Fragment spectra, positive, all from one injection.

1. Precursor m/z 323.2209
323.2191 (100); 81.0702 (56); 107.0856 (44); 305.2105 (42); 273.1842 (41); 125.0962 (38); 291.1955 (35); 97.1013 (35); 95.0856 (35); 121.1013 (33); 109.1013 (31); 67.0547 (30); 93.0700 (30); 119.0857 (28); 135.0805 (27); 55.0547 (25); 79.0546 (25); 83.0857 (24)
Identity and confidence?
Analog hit: FA 18:3;O2 | [M+H-H2O]+ | delta +30.0106 | +CH2O. Ion formula C19H31O4+. The scaffold is a hypothesis. Retention 4.0 min.
Annotated peaks: 55.0547 C4H7+; 67.0547 C5H7+; 79.0546 C6H7+; 81.0702 C6H9+; 83.0857 C6H11+; 93.0700 C7H9+; 95.0856 C7H11+; 97.1013 C7H13+; 107.0856 C8H11+; 109.1013 C8H13+; 119.0857 C9H11+; 121.1013 C9H13+; 125.0962 C8H13O+ (C11H18O3 lost); 135.0805 C9H11O+ (C10H20O3 lost); 305.2105 C19H29O3+ (H2O lost); 323.2191 C19H31O4+ (precursor)

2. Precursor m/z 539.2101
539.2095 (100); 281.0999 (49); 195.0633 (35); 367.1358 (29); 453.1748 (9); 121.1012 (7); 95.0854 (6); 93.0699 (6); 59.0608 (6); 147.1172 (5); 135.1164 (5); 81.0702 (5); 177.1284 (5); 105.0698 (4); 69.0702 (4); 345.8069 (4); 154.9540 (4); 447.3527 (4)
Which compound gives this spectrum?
Ion formula C24H36NaO12+; adduct and structure open. Retention 4.0 min.
Annotated peaks: 69.0702 C5H9+; 81.0702 C6H9+; 93.0699 C7H9+; 95.0854 C7H11+; 105.0698 C8H9+; 121.1012 C9H13+; 135.1164 C10H15+; 147.1172 C11H15+; 177.1284 C12H17O+; 195.0633 C8H12NaO4+; 281.0999 C12H18NaO6+; 367.1358 C16H24NaO8+ (C8H12O4 lost); 539.2095 C24H36NaO12+ (precursor)

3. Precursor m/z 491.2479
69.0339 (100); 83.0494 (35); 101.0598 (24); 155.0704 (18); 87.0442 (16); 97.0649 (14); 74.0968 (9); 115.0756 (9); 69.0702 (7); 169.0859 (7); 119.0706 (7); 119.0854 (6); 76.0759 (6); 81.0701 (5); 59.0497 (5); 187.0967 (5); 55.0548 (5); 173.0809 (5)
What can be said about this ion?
Ion formula C23H39O11+; adduct and structure open. Class: Carboxylic acids and derivatives. Retention 3.9 min.
Annotated peaks: 55.0548 C4H7+; 59.0497 C3H7O+; 69.0339 C4H5O+; 69.0702 C5H9+; 81.0701 C6H9+; 83.0494 C5H7O+; 87.0442 C4H7O2+; 97.0649 C6H9O+; 101.0598 C5H9O2+; 115.0756 C6H11O2+; 119.0706 C5H11O3+; 119.0854 C9H11+; 155.0704 C8H11O3+; 169.0859 C9H13O3+; 173.0809 C8H13O4+; 187.0967 C9H15O4+

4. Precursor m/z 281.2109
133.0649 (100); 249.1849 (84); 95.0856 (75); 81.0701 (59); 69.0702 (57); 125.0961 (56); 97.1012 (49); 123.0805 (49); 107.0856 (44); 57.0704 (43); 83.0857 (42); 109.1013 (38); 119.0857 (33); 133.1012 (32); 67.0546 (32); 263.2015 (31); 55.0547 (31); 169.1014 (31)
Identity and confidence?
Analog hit: FA 18:3;O2 | [M+H-H2O]+ | delta -12.0000 | -C. Ion formula C17H29O3+. Treat the relationship as a lead only. Retention 4.0 min.
Annotated peaks: 55.0547 C4H7+; 57.0704 C4H9+; 67.0546 C5H7+; 69.0702 C5H9+; 81.0701 C6H9+; 83.0857 C6H11+ (C11H18O3 lost); 95.0856 C7H11+ (C10H18O3 lost); 97.1012 C7H13+ (C10H16O3 lost); 107.0856 C8H11+ (C9H18O3 lost); 109.1013 C8H13+ (C9H16O3 lost); 119.0857 C9H11+ (C8H18O3 lost); 123.0805 C8H11O+ (C9H18O2 lost); 125.0961 C8H13O+ (C9H16O2 lost); 133.1012 C10H13+ (C7H16O3 lost); 263.2015 C17H27O2+ (H2O lost)

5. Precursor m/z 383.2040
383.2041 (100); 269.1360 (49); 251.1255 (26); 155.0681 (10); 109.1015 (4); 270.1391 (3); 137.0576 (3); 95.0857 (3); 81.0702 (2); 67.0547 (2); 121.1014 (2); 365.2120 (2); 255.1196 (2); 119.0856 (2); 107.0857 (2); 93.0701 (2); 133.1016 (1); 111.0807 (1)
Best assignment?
Likely formula C18H32O7 ([M+Na]+, ion C18H32NaO7+). Retention 3.8 min.
Annotated peaks: 67.0547 C5H7+; 81.0702 C6H9+; 95.0857 C7H11+; 109.1015 C8H13+; 137.0576 C6H10NaO2+; 155.0681 C6H12NaO3+; 251.1255 C12H20NaO4+ (C6H12O3 lost); 269.1360 C12H22NaO5+ (C6H10O2 lost); 383.2041 C18H32NaO7+ (precursor)
Candidates for C18H32O7 [M+Na]+, with the chance of each: CC1OC(OC2CCC(OC3CCC(O)OC3C)OC2C)CCC1O, p=0.05; Stagonosporaic acid B, CCC(C)C(O)C(=O)OC(C(=O)OC(C(=O)O)C(C)CC)C(C)CC, p=0.04; CCCC(O)CC(=O)OC(CCC)CC(=O)OC(CCC)CC(=O)O (in silico), p=0.04; other, p=0.87

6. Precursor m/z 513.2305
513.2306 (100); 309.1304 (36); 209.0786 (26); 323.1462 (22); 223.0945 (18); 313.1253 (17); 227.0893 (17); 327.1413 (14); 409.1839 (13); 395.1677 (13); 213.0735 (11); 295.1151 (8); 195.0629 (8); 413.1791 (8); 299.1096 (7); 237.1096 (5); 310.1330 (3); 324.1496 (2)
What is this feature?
Likely formula C23H38O11 ([M+Na]+, ion C23H38NaO11+). Retention 3.8 min.
Annotated peaks: 195.0629 C8H12NaO4+; 209.0786 C9H14NaO4+; 213.0735 C8H14NaO5+; 223.0945 C10H16NaO4+; 227.0893 C9H16NaO5+; 237.1096 C11H18NaO4+; 295.1151 C13H20NaO6+; 299.1096 C12H20NaO7+; 309.1304 C14H22NaO6+; 313.1253 C13H22NaO7+; 323.1462 C15H24NaO6+ (C8H14O5 lost); 327.1413 C14H24NaO7+ (C9H14O4 lost); 395.1677 C18H28NaO8+ (C5H10O3 lost); 513.2306 C23H38NaO11+ (precursor)

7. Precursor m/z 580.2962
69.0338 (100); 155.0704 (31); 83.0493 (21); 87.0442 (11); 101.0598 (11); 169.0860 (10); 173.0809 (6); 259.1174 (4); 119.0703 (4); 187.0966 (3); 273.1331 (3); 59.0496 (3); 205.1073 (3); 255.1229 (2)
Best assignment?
Likely formula C26H42O13 ([M+NH4]+, ion C26H46NO13+). Retention 3.9 min.
Annotated peaks: 69.0338 C4H5O+; 83.0493 C5H7O+; 87.0442 C4H7O2+; 101.0598 C5H9O2+; 155.0704 C8H11O3+; 169.0860 C9H13O3+; 173.0809 C8H13O4+; 259.1174 C12H19O6+

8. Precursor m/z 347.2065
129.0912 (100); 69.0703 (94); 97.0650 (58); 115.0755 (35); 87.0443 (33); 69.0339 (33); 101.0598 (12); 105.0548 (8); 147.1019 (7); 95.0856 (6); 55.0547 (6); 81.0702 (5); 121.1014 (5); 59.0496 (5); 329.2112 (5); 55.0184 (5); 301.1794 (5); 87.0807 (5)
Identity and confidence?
Likely formula C17H30O7 ([M+H]+, ion C17H31O7+). Retention 3.8 min.
Annotated peaks: 55.0184 C3H3O+; 55.0547 C4H7+; 59.0496 C3H7O+; 69.0339 C4H5O+; 69.0703 C5H9+; 81.0702 C6H9+; 87.0443 C4H7O2+; 87.0807 C5H11O+; 95.0856 C7H11+; 97.0650 C6H9O+; 101.0598 C5H9O2+; 105.0548 C4H9O3+; 115.0755 C6H11O2+; 121.1014 C9H13+; 129.0912 C7H13O2+; 147.1019 C7H15O3+

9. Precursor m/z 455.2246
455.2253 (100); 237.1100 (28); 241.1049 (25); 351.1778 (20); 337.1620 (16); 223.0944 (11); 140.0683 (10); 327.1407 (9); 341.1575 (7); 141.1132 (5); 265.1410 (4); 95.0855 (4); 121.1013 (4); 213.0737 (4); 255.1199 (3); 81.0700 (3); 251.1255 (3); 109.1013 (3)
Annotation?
Likely formula C21H36O9 ([M+Na]+, ion C21H36NaO9+). Class: Carboxylic acids and derivatives. This ion alone may not settle the call. Retention 4.0 min.
Annotated peaks: 81.0700 C6H9+; 95.0855 C7H11+; 109.1013 C8H13+; 121.1013 C9H13+; 213.0737 C8H14NaO5+; 223.0944 C10H16NaO4+; 237.1100 C11H18NaO4+; 241.1049 C10H18NaO5+; 251.1255 C12H20NaO4+; 255.1199 C11H20NaO5+; 265.1410 C13H22NaO4+ (C8H14O5 lost); 327.1407 C14H24NaO7+ (C7H12O2 lost); 337.1620 C16H26NaO6+ (C5H10O3 lost); 341.1575 C15H26NaO7+ (C6H10O2 lost); 351.1778 C17H28NaO6+ (C4H8O3 lost); 455.2253 C21H36NaO9+ (precursor)

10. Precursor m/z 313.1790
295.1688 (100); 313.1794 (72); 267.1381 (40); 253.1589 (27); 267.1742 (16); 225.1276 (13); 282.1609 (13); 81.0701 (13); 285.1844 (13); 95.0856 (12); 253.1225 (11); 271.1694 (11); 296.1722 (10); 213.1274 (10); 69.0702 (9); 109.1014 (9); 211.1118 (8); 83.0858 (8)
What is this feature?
Ion formula C20H25O3+; adduct and structure open. Retention 3.9 min.
Annotated peaks: 69.0702 C5H9+; 81.0701 C6H9+; 83.0858 C6H11+; 95.0856 C7H11+; 109.1014 C8H13+; 211.1118 C15H15O+ (C5H10O2 lost); 213.1274 C15H17O+ (C5H8O2 lost); 225.1276 C16H17O+ (C4H8O2 lost); 253.1225 C17H17O2+ (C3H8O lost); 253.1589 C18H21O+ (C2H4O2 lost); 267.1381 C18H19O2+ (C2H6O lost); 267.1742 C19H23O+ (CH2O2 lost); 271.1694 C18H23O2+ (C2H2O lost); 282.1609 C19H22O2+•; 285.1844 C19H25O2+ (CO lost); 295.1688 C20H23O2+ (H2O lost); 313.1794 C20H25O3+ (precursor)

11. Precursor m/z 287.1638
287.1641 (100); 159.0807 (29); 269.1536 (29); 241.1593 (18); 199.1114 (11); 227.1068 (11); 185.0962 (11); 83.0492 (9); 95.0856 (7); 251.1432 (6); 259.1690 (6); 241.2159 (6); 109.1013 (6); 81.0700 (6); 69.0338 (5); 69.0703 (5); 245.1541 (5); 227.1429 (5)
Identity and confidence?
Ion formula C18H23O3+; adduct and structure open. Retention 3.8 min.
Annotated peaks: 69.0338 C4H5O+; 69.0703 C5H9+; 81.0700 C6H9+; 83.0492 C5H7O+; 95.0856 C7H11+ (C11H12O3 lost); 109.1013 C8H13+ (C10H10O3 lost); 159.0807 C11H11O+ (C7H12O2 lost); 185.0962 C13H13O+ (C5H10O2 lost); 199.1114 C14H15O+ (C4H8O2 lost); 227.1068 C15H15O2+ (C3H8O lost); 227.1429 C16H19O+ (C2H4O2 lost); 241.1593 C17H21O+ (CH2O2 lost); 245.1541 C16H21O2+ (C2H2O lost); 251.1432 C18H19O+ (2 H2O lost); 259.1690 C17H23O2+ (CO lost); 269.1536 C18H21O2+ (H2O lost); 287.1641 C18H23O3+ (precursor)

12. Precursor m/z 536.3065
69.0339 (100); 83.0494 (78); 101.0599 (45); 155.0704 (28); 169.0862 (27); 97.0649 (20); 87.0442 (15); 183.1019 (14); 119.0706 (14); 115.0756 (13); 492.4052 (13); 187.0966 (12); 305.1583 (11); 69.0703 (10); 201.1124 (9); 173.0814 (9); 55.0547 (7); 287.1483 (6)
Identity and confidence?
Likely formula C25H42O11 ([M+NH4]+, ion C25H46NO11+). Class: Carboxylic acids and derivatives. Retention 3.8 min.
Annotated peaks: 55.0547 C4H7+; 69.0339 C4H5O+; 69.0703 C5H9+; 83.0494 C5H7O+; 87.0442 C4H7O2+; 97.0649 C6H9O+; 101.0599 C5H9O2+; 115.0756 C6H11O2+; 119.0706 C5H11O3+; 155.0704 C8H11O3+; 169.0862 C9H13O3+; 173.0814 C8H13O4+; 183.1019 C10H15O3+; 187.0966 C9H15O4+; 201.1124 C10H17O4+; 287.1483 C14H23O6+; 305.1583 C14H25O7+

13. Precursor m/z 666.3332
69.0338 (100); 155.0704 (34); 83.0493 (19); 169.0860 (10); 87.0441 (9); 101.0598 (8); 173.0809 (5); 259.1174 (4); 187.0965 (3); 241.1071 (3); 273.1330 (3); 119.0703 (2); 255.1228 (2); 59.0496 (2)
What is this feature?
Likely formula C30H48O15 ([M+NH4]+, ion C30H52NO15+). Class: Carboxylic acids and derivatives. Retention 4.0 min.
Annotated peaks: 69.0338 C4H5O+; 83.0493 C5H7O+; 87.0441 C4H7O2+; 101.0598 C5H9O2+; 155.0704 C8H11O3+; 169.0860 C9H13O3+; 173.0809 C8H13O4+

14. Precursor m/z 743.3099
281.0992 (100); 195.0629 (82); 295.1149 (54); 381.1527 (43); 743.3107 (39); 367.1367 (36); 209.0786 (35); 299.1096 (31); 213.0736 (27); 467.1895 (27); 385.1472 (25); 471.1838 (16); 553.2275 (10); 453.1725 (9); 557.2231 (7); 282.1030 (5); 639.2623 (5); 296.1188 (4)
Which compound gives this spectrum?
Likely formula C33H52O17 ([M+Na]+, ion C33H52NaO17+). Class: Carboxylic acids and derivatives. Retention 4.1 min.
Annotated peaks: 195.0629 C8H12NaO4+; 209.0786 C9H14NaO4+; 213.0736 C8H14NaO5+; 281.0992 C12H18NaO6+; 295.1149 C13H20NaO6+; 299.1096 C12H20NaO7+; 367.1367 C16H24NaO8+; 385.1472 C16H26NaO9+; 453.1725 C20H30NaO10+; 743.3107 C33H52NaO17+ (precursor)
Candidates for C33H52O17 [M+Na]+, with the chance of each: COC(=O)CC(C)OC(=O)CC(C)OC(=O)CC(C)OC(=O)CC(C)OC(=O)CC(C)OC(=O)CC(C)OC(=O)CC(C)OC(=O)CC(C)O (in silico), p=0.16; other, p=0.84

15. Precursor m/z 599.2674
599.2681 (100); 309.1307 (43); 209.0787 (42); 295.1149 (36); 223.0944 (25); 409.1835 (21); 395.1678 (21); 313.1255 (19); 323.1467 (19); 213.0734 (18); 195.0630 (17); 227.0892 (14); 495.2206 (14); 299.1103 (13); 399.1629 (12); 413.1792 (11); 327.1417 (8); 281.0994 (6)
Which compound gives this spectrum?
Likely formula C27H44O13 ([M+Na]+, ion C27H44NaO13+). Retention 4.0 min.
Annotated peaks: 195.0630 C8H12NaO4+; 209.0787 C9H14NaO4+; 213.0734 C8H14NaO5+; 223.0944 C10H16NaO4+; 227.0892 C9H16NaO5+; 281.0994 C12H18NaO6+; 295.1149 C13H20NaO6+; 299.1103 C12H20NaO7+; 309.1307 C14H22NaO6+; 313.1255 C13H22NaO7+; 323.1467 C15H24NaO6+; 327.1417 C14H24NaO7+; 395.1678 C18H28NaO8+; 409.1835 C19H30NaO8+ (C8H14O5 lost); 599.2681 C27H44NaO13+ (precursor)

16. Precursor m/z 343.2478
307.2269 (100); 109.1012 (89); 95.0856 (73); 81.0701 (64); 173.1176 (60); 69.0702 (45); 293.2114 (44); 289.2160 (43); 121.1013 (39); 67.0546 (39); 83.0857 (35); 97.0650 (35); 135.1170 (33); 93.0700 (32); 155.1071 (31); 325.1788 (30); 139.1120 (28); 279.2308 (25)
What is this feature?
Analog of FA 18:2;O; mass difference +46.0055, +CH2O2. Formula C19H34O5, [M+H]+. Treat the relationship as a lead only. Retention 3.8 min.
Annotated peaks: 67.0546 C5H7+; 69.0702 C5H9+; 81.0701 C6H9+; 83.0857 C6H11+; 93.0700 C7H9+; 95.0856 C7H11+; 97.0650 C6H9O+; 109.1012 C8H13+; 121.1013 C9H13+; 135.1170 C10H15+; 139.1120 C9H15O+; 155.1071 C9H15O2+ (C10H20O3 lost); 279.2308 C18H31O2+ (CH2O2 + H2O lost); 289.2160 C19H29O2+ (3 H2O lost); 307.2269 C19H31O3+ (2 H2O lost)

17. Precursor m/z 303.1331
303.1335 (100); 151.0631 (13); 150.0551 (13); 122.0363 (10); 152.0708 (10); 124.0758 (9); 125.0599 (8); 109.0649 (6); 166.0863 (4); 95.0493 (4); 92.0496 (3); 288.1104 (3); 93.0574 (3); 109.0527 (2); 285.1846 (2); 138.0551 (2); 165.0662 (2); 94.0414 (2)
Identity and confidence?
Ion formula C16H19N2O4+; adduct and structure open. Retention 3.9 min.
Annotated peaks: 92.0496 C6H6N+; 93.0574 C6H7N+•; 94.0414 C6H6O+•; 95.0493 C6H7O+; 109.0527 C6H7NO+•; 109.0649 C7H9O+ (C9H10N2O3 lost); 122.0363 C7H6O2+•; 124.0758 C7H10NO+ (C9H9NO3 lost); 125.0599 C7H9O2+ (C9H10N2O2 lost); 138.0551 C7H8NO2+ (C9H11NO2 lost); 150.0551 C8H8NO2+ (C8H11NO2 lost); 151.0631 C8H9NO2+•; 152.0708 C8H10NO2+ (C8H9NO2 lost); 165.0662 C8H9N2O2+ (C8H10O2 lost); 166.0863 C9H12NO2+ (C7H7NO2 lost); 288.1104 C15H16N2O4+•; 303.1335 C16H19N2O4+ (precursor)

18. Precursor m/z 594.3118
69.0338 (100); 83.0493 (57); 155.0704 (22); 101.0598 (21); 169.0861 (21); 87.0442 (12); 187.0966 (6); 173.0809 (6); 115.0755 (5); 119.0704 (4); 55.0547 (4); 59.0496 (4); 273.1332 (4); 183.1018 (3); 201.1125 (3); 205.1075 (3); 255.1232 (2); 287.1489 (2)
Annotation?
Likely formula C27H44O13 ([M+NH4]+, ion C27H48NO13+). Class: Carboxylic acids and derivatives. Retention 4.0 min.
Annotated peaks: 55.0547 C4H7+; 59.0496 C3H7O+; 69.0338 C4H5O+; 83.0493 C5H7O+; 87.0442 C4H7O2+; 101.0598 C5H9O2+; 115.0755 C6H11O2+; 119.0704 C5H11O3+; 155.0704 C8H11O3+; 169.0861 C9H13O3+; 173.0809 C8H13O4+; 187.0966 C9H15O4+

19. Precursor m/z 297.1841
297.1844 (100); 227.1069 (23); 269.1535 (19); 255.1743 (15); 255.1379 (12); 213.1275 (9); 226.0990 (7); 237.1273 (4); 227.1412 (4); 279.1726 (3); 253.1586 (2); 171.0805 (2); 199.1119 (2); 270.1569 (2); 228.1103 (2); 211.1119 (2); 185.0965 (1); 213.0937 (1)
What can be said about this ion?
Ion formula C20H25O2+; adduct and structure open. Retention 4.0 min.
Annotated peaks: 171.0805 C12H11O+ (C8H14O lost); 185.0965 C13H13O+ (C7H12O lost); 199.1119 C14H15O+ (C6H10O lost); 211.1119 C15H15O+ (C5H10O lost); 213.1275 C15H17O+ (C5H8O lost); 226.0990 C15H14O2+•; 227.1069 C15H15O2+ (C5H10 lost); 237.1273 C17H17O+ (C3H8O lost); 253.1586 C18H21O+ (C2H4O lost); 255.1379 C17H19O2+ (C3H6 lost); 255.1743 C18H23O+ (C2H2O lost); 269.1535 C18H21O2+ (C2H4 lost); 297.1844 C20H25O2+ (precursor)

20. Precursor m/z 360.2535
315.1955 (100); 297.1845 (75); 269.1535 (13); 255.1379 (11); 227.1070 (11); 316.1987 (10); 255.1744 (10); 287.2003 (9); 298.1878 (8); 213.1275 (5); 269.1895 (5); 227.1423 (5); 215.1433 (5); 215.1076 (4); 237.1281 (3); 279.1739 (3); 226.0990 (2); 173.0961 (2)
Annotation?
Ion formula C22H34NO3+; adduct and structure open. Retention 4.0 min.
Annotated peaks: 213.1275 C15H17O+ (C7H17NO2 lost); 215.1433 C15H19O+ (C7H15NO2 lost); 227.1423 C16H19O+ (C6H15NO2 lost); 255.1744 C18H23O+ (C4H11NO2 lost); 269.1895 C19H25O+ (C3H9NO2 lost); 287.2003 C19H27O2+ (C3H7NO lost); 297.1845 C20H25O2+ (C2H9NO lost); 315.1955 C20H27O3+ (C2H7N lost)

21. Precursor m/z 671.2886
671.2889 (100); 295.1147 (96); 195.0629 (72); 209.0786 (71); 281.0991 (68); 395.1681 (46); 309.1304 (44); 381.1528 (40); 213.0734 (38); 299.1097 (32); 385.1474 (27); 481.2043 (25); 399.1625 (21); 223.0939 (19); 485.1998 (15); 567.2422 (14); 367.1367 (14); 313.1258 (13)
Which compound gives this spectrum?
Likely formula C30H48O15 ([M+Na]+, ion C30H48NaO15+). Class: Carboxylic acids and derivatives. Retention 4.1 min.
Annotated peaks: 195.0629 C8H12NaO4+; 209.0786 C9H14NaO4+; 213.0734 C8H14NaO5+; 223.0939 C10H16NaO4+; 281.0991 C12H18NaO6+; 295.1147 C13H20NaO6+; 299.1097 C12H20NaO7+; 309.1304 C14H22NaO6+; 313.1258 C13H22NaO7+; 367.1367 C16H24NaO8+; 399.1625 C17H28NaO9+; 671.2889 C30H48NaO15+ (precursor)

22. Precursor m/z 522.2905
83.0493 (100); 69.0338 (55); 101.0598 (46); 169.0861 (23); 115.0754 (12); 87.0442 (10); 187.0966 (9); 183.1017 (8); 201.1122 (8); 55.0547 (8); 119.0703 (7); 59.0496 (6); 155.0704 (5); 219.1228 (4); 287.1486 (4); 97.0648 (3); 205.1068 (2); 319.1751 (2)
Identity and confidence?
Likely formula C24H40O11 ([M+NH4]+, ion C24H44NO11+). Class: Carboxylic acids and derivatives. Retention 4.0 min.
Annotated peaks: 55.0547 C4H7+; 59.0496 C3H7O+; 69.0338 C4H5O+; 83.0493 C5H7O+; 87.0442 C4H7O2+; 101.0598 C5H9O2+; 115.0754 C6H11O2+; 119.0703 C5H11O3+; 155.0704 C8H11O3+; 169.0861 C9H13O3+; 183.1017 C10H15O3+; 187.0966 C9H15O4+; 201.1122 C10H17O4+

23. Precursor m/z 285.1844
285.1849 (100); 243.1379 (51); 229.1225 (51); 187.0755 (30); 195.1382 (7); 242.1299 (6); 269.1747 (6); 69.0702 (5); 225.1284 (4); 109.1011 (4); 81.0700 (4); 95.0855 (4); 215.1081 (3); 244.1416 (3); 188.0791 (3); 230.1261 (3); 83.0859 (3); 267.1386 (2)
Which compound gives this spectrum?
Ion formula C19H25O2+; adduct and structure open. Retention 4.0 min.
Annotated peaks: 69.0702 C5H9+; 81.0700 C6H9+; 83.0859 C6H11+; 95.0855 C7H11+ (C12H14O2 lost); 109.1011 C8H13+ (C11H12O2 lost); 187.0755 C12H11O2+ (C7H14 lost); 195.1382 C12H19O2+ (C7H6 lost); 215.1081 C14H15O2+ (C5H10 lost); 225.1284 C16H17O+ (C3H8O lost); 229.1225 C15H17O2+ (C4H8 lost); 242.1299 C16H18O2+•; 243.1379 C16H19O2+ (C3H6 lost); 285.1849 C19H25O2+ (precursor)

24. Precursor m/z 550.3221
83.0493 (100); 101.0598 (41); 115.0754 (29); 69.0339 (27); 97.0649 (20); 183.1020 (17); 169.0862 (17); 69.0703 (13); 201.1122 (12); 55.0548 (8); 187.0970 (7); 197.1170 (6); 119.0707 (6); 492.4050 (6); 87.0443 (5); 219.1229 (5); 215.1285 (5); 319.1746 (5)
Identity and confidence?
Likely formula C26H44O11 ([M+NH4]+, ion C26H48NO11+). Retention 4.0 min.
Annotated peaks: 55.0548 C4H7+; 69.0339 C4H5O+; 69.0703 C5H9+; 83.0493 C5H7O+; 87.0443 C4H7O2+; 97.0649 C6H9O+; 101.0598 C5H9O2+; 115.0754 C6H11O2+; 119.0707 C5H11O3+; 169.0862 C9H13O3+; 183.1020 C10H15O3+; 187.0970 C9H15O4+; 197.1170 C11H17O3+; 201.1122 C10H17O4+; 215.1285 C11H19O4+; 219.1229 C10H19O5+; 319.1746 C15H27O7+

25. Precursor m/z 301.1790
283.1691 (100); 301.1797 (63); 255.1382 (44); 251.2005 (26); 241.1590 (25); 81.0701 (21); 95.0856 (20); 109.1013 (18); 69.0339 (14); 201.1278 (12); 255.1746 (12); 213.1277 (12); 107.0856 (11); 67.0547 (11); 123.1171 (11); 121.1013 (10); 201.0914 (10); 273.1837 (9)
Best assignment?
Ion formula C19H25O3+; adduct and structure open. Retention 3.8 min.
Annotated peaks: 67.0547 C5H7+; 69.0339 C4H5O+; 81.0701 C6H9+; 95.0856 C7H11+; 107.0856 C8H11+ (C11H14O3 lost); 109.1013 C8H13+ (C11H12O3 lost); 121.1013 C9H13+ (C10H12O3 lost); 123.1171 C9H15+ (C10H10O3 lost); 201.0914 C13H13O2+ (C6H12O lost); 201.1278 C14H17O+ (C5H8O2 lost); 213.1277 C15H17O+ (C4H8O2 lost); 241.1590 C17H21O+ (C2H4O2 lost); 255.1382 C17H19O2+ (C2H6O lost); 255.1746 C18H23O+ (CH2O2 lost); 273.1837 C18H25O2+ (CO lost); 283.1691 C19H23O2+ (H2O lost); 301.1797 C19H25O3+ (precursor)

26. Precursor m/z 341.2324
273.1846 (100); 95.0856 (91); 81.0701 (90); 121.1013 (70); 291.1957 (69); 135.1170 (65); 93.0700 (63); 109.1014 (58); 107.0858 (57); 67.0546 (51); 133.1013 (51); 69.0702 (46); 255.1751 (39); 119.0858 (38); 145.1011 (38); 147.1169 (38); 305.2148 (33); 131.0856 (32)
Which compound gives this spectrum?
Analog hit: FA 18:2;O3 | [M+H-H2O]+ | delta +30.0106 | +CH2O. That gives C19H33O5+. The link is tentative. Retention 4.1 min.
Annotated peaks: 67.0546 C5H7+; 69.0702 C5H9+; 81.0701 C6H9+; 93.0700 C7H9+; 95.0856 C7H11+; 107.0858 C8H11+; 109.1014 C8H13+; 119.0858 C9H11+; 121.1013 C9H13+; 131.0856 C10H11+; 133.1013 C10H13+; 135.1170 C10H15+; 145.1011 C11H13+ (C8H20O5 lost); 147.1169 C11H15+ (C8H18O5 lost)

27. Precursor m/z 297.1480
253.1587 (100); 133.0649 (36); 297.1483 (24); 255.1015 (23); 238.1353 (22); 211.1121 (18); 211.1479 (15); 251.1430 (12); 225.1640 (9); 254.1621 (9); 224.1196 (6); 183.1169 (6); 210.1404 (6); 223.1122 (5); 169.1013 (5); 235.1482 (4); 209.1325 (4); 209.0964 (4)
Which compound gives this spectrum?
Ion formula C19H21O3+; adduct and structure open. Retention 3.8 min.
Annotated peaks: 133.0649 C9H9O+ (C10H12O2 lost); 169.1013 C13H13+ (C6H8O3 lost); 183.1169 C14H15+ (C5H6O3 lost); 211.1121 C15H15O+ (C4H6O2 lost); 211.1479 C16H19+ (C3H2O3 lost); 223.1122 C16H15O+ (C3H6O2 lost); 225.1640 C17H21+ (C2O3 lost); 235.1482 C18H19+ (CH2O3 lost); 238.1353 C17H18O+•; 251.1430 C18H19O+ (CH2O2 lost); 253.1587 C18H21O+ (CO2 lost); 255.1015 C16H15O3+ (C3H6 lost); 297.1483 C19H21O3+ (precursor)

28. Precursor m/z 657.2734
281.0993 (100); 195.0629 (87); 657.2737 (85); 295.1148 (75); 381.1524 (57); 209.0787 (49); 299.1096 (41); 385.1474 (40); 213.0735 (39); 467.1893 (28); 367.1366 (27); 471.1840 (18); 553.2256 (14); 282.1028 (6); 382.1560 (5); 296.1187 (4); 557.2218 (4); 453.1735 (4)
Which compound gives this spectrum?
Likely formula C29H46O15 ([M+Na]+, ion C29H46NaO15+). Class: Carboxylic acids and derivatives. Retention 3.9 min.
Annotated peaks: 195.0629 C8H12NaO4+; 209.0787 C9H14NaO4+; 213.0735 C8H14NaO5+; 281.0993 C12H18NaO6+; 295.1148 C13H20NaO6+; 299.1096 C12H20NaO7+; 367.1366 C16H24NaO8+; 657.2737 C29H46NaO15+ (precursor)
Candidates for C29H46O15 [M+Na]+, with the chance of each: COC(=O)CC(C)OC(=O)CC(C)OC(=O)CC(C)OC(=O)CC(C)OC(=O)CC(C)OC(=O)CC(C)OC(=O)CC(C)O (in silico), p=0.18; other, p=0.82

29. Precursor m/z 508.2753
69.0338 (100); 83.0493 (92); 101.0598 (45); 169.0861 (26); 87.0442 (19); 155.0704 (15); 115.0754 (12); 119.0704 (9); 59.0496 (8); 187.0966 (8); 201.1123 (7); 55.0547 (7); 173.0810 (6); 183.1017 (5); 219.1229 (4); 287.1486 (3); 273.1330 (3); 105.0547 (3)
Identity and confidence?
Likely formula C23H38O11 ([M+NH4]+, ion C23H42NO11+). Class: Carboxylic acids and derivatives. Retention 3.8 min.
Annotated peaks: 55.0547 C4H7+; 59.0496 C3H7O+; 69.0338 C4H5O+; 83.0493 C5H7O+; 87.0442 C4H7O2+; 101.0598 C5H9O2+; 115.0754 C6H11O2+; 119.0704 C5H11O3+; 155.0704 C8H11O3+; 169.0861 C9H13O3+; 173.0810 C8H13O4+; 183.1017 C10H15O3+; 187.0966 C9H15O4+; 201.1123 C10H17O4+

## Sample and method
Source given for the study: environmental samples
Instrument: Q Exactive
Study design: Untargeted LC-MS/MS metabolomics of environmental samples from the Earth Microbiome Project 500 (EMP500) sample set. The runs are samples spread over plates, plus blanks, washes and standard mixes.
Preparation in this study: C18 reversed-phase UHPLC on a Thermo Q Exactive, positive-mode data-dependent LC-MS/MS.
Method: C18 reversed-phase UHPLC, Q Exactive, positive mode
Dataset: EMP 500 Metabolomics
Repository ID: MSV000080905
